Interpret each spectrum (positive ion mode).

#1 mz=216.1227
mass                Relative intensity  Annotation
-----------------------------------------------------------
70.065              5.2                 C4H8N+
80.948              7.9
86.060              4.6                 C4H8NO+
101.060             9.1                 C5H9O2+
116.070             9.5                 C5H10NO2+
156.102             100.0               C8H14NO2+
157.105             4.4
184.097             13.8                C9H14NO3+
216.123             9.3                 C10H18NO4+ (precursor)
Call: Likely formula C10H17NO4 ([M+H]+, ion C10H18NO4+). RT 2.1 min.

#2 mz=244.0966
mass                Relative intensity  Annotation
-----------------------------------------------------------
70.065              8.9                 C4H8N+
90.976              3.6
105.033             4.0                 C7H5O+
120.081             15.3                C8H10N+
140.071             9.8                 C7H10NO2+
186.055             20.8                C11H8NO2+
212.070             75.5                C13H10NO2+
213.075             6.3
226.087             6.9                 C14H12NO2+
226.107             48.4
230.081             27.7                C13H12NO3+
244.096             100.0               C14H14NO3+ (precursor)
Call: The ion is C14H14NO3+. RT 2.1 min.

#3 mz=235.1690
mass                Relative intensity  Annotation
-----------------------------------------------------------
57.070              16.3                C4H9+
90.072              2.9
103.124             3.0
149.060             3.3                 C9H9O2+
179.106             22.5                C11H15O2+
235.169             100.0               C15H23O2+ (precursor)
Call: Likely formula C15H22O2 ([M+H]+, ion C15H23O2+). RT 2.2 min.
Ranked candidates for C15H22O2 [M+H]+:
  3,5-Ditert-butyl-4-hydroxybenzaldehyde, CC(C)(C)c1cc(C=O)cc(C(C)(C)C)c1O 0.37
  3,5-Di-tert-butylsalicylaldehyde, CC(C)(C)c1cc(C=O)c(O)c(C(C)(C)C)c1 0.06
  something else 0.57

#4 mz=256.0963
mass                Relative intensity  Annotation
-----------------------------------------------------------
212.107             100.0               C14H14NO+
213.110             6.0
232.928             4.0
238.086             42.0                C15H12NO2+
256.096             25.6                C15H14NO3+ (precursor)
Call: Likely formula C15H13NO3 ([M+H]+, ion C15H14NO3+). RT 2.2 min.

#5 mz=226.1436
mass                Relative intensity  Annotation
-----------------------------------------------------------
84.960              3.4
90.977              17.1
162.008             4.1
162.091             14.3                C10H12NO+
184.970             5.5
194.118             100.0               C11H16NO2+
195.121             6.1
226.144             3.2                 C12H20NO3+ (precursor)
Call: Likely formula C12H19NO3 ([M+H]+, ion C12H20NO3+). RT 2.2 min.

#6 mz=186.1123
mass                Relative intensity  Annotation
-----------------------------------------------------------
55.935              9.0
84.960              16.3
86.060              4.0
88.022              4.2
90.948              4.9
98.060              6.3                 C5H8NO+
102.970             4.6
105.935             5.3
123.946             7.8
126.091             47.1                C7H12NO+
128.951             7.1
143.997             3.7
146.961             4.0
154.086             100.0               C8H12NO2+
155.090             4.5
163.940             9.4
181.951             6.7
186.113             6.6                 C9H16NO3+ (precursor)
Call: Likely formula C9H15NO3 ([M+H]+, ion C9H16NO3+). RT 2.2 min.
Ranked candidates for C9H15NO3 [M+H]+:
  methyl 4-(2-oxopyrrolidin-1-yl)butanoate, COC(=O)CCCN1CCCC1=O 0.24
  something else 0.76

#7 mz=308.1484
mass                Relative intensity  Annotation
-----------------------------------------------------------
192.102             100.0               C11H14NO2+
193.106             4.3
206.118             5.5                 C12H16NO2+
211.955             3.4
216.102             14.3                C13H14NO2+
244.097             3.4
290.137             19.6                C16H20NO4+
308.147             19.1                C16H22NO5+ (precursor)
Call: Likely formula C16H21NO5 ([M+H]+, ion C16H22NO5+). RT 2.3 min.
Ranked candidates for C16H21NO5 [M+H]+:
  CCC(=O)N1CCc2cc(OC)c(OC)cc2C1CC(=O)O 0.12
  diethyl 2-acetamido-2-benzylpropanedioate, CCOC(=O)C(Cc1ccccc1)(NC(C)=O)C(=O)OCC 0.07
  CCOC(=O)C1CC2c3cc(OC)c(OC)cc3CCN2O1 0.05
  something else 0.76

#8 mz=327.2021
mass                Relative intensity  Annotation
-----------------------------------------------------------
89.060              100.0               C4H9O2+ (*CCOCCO)
97.907              3.1
103.039             4.5                 C4H7O3+
133.086             48.1                C6H13O3+ (*CCOCCOCCO)
177.112             12.0                C8H17O4+ (*CCOCCOCCOCCO)
Call: heptaethylene glycol, OCCOCCOCCOCCOCCOCCOCCO; C14H30O8, [M+H]+. No standard was run. RT 2.3 min.
Ranked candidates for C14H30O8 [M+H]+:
  heptaethylene glycol, OCCOCCOCCOCCOCCOCCOCCO 0.97
  something else 0.03

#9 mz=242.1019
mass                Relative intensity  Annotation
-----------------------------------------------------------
86.097              6.9                 C5H12N+
87.044              25.4                C4H7O2+
138.055             70.7                C7H8NO2+
197.129             3.1
224.092             100.0               C11H14NO4+
225.096             3.6
242.102             8.4                 C11H16NO5+ (precursor)
Call: Likely formula C11H15NO5 ([M+H]+, ion C11H16NO5+). RT 2.3 min.

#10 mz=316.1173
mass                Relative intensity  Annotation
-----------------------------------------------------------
149.060             17.5                C9H9O2+
212.107             7.6                 C14H14NO+
240.102             100.0               C15H14NO2+
241.107             8.7
272.128             69.3                C16H18NO3+
273.131             6.5
316.117             21.2                C17H18NO5+ (precursor)
Call: Ion formula probably C17H18NO5+. RT 2.3 min.

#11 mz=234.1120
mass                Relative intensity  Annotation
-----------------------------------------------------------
61.029              7.9                 C2H5O2+
75.044              9.1                 C3H7O2+
84.960              2.2
85.028              5.6                 C4H5O2+
88.021              1.2
89.060              8.0
103.038             1.5                 C4H7O3+
117.055             2.2                 C5H9O3+
131.070             1.1
142.997             3.8
148.076             21.4                C9H10NO+
157.013             3.7
174.090             1.5                 C11H12NO+
176.071             29.8                C10H10NO2+
189.078             1.7
202.086             8.5                 C12H12NO2+
206.119             1.6                 C12H16NO2+
210.950             5.3
228.961             1.8
229.028             1.1
234.112             100.0               C13H16NO3+ (precursor)
Call: The ion is C13H16NO3+. RT 2.4 min.

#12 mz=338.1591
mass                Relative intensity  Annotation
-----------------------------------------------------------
59.061              4.5
60.056              100.0
164.107             41.1                C10H14NO+
248.129             4.2                 C14H18NO3+
279.091             11.6
320.149             50.5                C17H22NO5+
321.151             4.2
338.158             26.6                C17H24NO6+ (precursor)
Call: Formula C17H23NO6 ([M+H]+), rings plus double bonds: 7. No structure assigned. RT 2.4 min.

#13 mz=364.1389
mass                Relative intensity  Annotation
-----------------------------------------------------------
164.107             3.1
178.086             22.9                C10H12NO2+
180.102             10.2                C10H14NO2+
188.107             32.7                C12H14NO+
206.117             9.1                 C12H16NO2+
212.107             3.7
228.066             40.4                C13H10NO3+
228.101             15.7                C14H14NO2+
246.076             24.6                C13H12NO4+
256.096             38.2                C15H14NO3+
272.091             4.7                 C15H14NO4+
274.107             41.9                C15H16NO4+
275.110             3.4
284.128             4.8                 C17H18NO3+
292.117             3.6
300.086             8.2                 C16H14NO5+
318.097             100.0               C16H16NO6+
319.100             7.5
336.107             29.6                C16H18NO7+
337.111             3.5
346.128             9.3                 C18H20NO6+
364.139             9.9                 C18H22NO7+ (precursor)
Call: Likely formula C18H21NO7 ([M+H]+, ion C18H22NO7+). RT 2.4 min.

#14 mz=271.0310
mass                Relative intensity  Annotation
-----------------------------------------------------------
92.049              22.1                C6H6N+ (*c1ccc(N)cc1)
108.044             32.8                C6H6NO+
116.028             3.1                 C3H6N3S+
156.011             100.0               C6H6NO2S+ (*S(=O)(=O)c1ccc(N)cc1)
157.015             3.3
271.031             10.2                C9H11N4O2S2+ (precursor)
Call: sulfamethizole, C9H10N4O2S2, [M+H]+, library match (level 2). SMILES Cc1nnc(NS(=O)(=O)c2ccc(N)cc2)s1 Regioisomers cannot be ruled out by MS2. RT 2.5 min.

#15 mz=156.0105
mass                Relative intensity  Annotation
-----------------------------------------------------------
65.039              22.2                C5H5+
68.050              16.6                C4H6N+
72.937              6.8
92.049              80.2                C6H6N+ (*c1ccc(N)cc1)
93.053              3.4
108.044             100.0               C6H6NO+
109.048             4.5
110.060             42.5
113.964             12.6                C3NO2S+
120.056             3.1
131.974             7.1
156.011             9.1                 C6H6NO2S+ (precursor)
Call: Sulfanilic acid, Nc1ccc(S(=O)(=O)O)cc1; C6H7NO3S, [M+H-H2O]+. No standard was run. RT 2.5 min.
Ranked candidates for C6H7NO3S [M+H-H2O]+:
  Sulfanilic acid, Nc1ccc(S(=O)(=O)O)cc1 0.98
  something else 0.02

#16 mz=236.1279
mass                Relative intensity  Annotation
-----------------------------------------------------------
57.070              2.7
90.977              3.1
122.097             2.8
148.112             12.2                C10H14N+
176.107             85.8                C11H14NO+
194.117             2.6
213.922             6.4
222.113             29.4                C12H16NO3+
236.128             100.0               C13H18NO3+ (precursor)
Call: The ion is C13H18NO3+. RT 2.7 min.
Ranked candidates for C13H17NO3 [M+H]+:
  [2-oxo-1-phenyl-2-(propan-2-ylamino)ethyl] acetate, CC(=O)OC(C(=O)NC(C)C)c1ccccc1 0.10
  something else 0.90

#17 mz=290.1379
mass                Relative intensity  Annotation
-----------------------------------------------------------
90.977              2.4
188.107             8.9                 C12H14NO+
216.081             2.5
216.102             70.2                C13H14NO2+
217.106             5.8
244.097             26.5                C14H14NO3+
262.105             2.4
262.145             2.2
290.138             100.0               C16H20NO4+ (precursor)
Call: Likely formula C16H19NO4 ([M+H]+, ion C16H20NO4+). RT 2.7 min.

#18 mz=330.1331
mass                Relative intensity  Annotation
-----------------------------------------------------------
90.976              3.1
240.102             100.0               C15H14NO2+
241.105             4.5
286.143             61.8                C17H20NO3+
312.122             3.2
330.133             16.6                C18H20NO5+ (precursor)
Call: Likely formula C18H19NO5 ([M+H]+, ion C18H20NO5+). RT 2.7 min.

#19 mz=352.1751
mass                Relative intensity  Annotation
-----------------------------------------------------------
58.066              3.4
80.948              5.8
90.977              4.8
115.941             4.0
175.039             27.8                C10H7O3+
246.112             5.4                 C14H16NO3+
274.110             6.4
274.145             22.9                C16H20NO3+
288.122             5.2                 C16H18NO4+
302.138             59.5                C17H20NO4+
334.165             100.0               C18H24NO5+
335.168             8.5
352.175             50.6                C18H26NO6+ (precursor)
Call: Likely formula C18H25NO6 ([M+H]+, ion C18H26NO6+). RT 2.7 min.

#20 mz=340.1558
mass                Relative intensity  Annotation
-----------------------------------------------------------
58.066              35.5                C3H8N+
80.948              6.6
177.070             16.8                C14H9+
193.065             12.9                C14H9O+
194.073             3.6
195.080             95.5                C14H11O+
196.084             6.7
209.060             50.0                C14H9O2+
221.060             69.4                C15H9O2+
222.063             3.1
239.070             100.0               C15H11O3+
240.074             9.6
250.109             3.2
276.087             3.6
340.154             23.6                C20H22NO4+ (precursor)
Call: The ion is C20H22NO4+. RT 2.7 min.

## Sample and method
Acquired on: Q Exactive
This injection: material: standard mix; run type: standard; method: C18 RP UHPLC positive, Q Exactive
Project: Neurogerm Core buffer-stored samples.
Accession: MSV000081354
